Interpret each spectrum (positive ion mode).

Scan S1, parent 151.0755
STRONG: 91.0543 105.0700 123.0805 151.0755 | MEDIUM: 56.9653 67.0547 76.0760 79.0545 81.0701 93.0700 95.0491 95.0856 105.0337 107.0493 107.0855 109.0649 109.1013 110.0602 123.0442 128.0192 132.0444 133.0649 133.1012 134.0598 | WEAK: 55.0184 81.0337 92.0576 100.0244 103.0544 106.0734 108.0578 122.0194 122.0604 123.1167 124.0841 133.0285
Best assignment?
Composition C9H11O2+; not identified further. Possibly formed in the source. (p = 1.00). tR 2.3 min.

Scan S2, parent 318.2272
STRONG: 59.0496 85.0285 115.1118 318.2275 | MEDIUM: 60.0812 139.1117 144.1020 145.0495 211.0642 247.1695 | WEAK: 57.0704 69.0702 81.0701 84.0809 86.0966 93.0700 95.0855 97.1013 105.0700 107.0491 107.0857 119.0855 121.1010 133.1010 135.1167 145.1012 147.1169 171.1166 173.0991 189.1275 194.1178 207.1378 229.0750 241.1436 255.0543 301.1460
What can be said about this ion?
[M+H]+ of CAR 9:0;O, C16H31NO5 (rule-based lipid annotation). tR 2.8 min.

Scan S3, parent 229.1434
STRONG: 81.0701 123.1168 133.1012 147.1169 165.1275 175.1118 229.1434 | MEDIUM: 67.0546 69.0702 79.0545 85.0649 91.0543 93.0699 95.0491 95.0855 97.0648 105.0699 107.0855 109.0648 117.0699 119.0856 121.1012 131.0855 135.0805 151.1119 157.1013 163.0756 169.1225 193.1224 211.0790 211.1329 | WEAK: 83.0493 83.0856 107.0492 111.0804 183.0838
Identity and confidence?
C12H20O4, [M+H]+: FA 12:2;O2 or an isomer (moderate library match). Belongs to fatty acid. tR 2.8 min.

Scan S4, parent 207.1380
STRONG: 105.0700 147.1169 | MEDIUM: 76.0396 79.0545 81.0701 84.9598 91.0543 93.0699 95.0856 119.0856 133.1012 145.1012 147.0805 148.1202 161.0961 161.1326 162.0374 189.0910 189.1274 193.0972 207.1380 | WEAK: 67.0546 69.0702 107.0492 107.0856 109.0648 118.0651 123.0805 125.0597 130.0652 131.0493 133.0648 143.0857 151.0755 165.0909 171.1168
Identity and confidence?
Composition C13H19O2+; not identified further. (p = 1.00). tR 2.5 min.

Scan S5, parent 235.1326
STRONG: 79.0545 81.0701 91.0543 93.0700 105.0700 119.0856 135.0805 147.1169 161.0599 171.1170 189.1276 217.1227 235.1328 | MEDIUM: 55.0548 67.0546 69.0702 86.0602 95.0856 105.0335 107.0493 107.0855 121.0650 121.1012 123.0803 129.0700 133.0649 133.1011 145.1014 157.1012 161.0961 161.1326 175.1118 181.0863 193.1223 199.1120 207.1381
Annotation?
Composition C14H19O3+; not identified further. (p = 1.00). tR 2.8 min.

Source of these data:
Source: Homo sapiens
Instrument: Q Exactive
Material: urine
Clinical group: healthy
Extract: methanol
Method: C18 positive ESI, Q Exactive
Title: Amerindians UrbanizationGradient
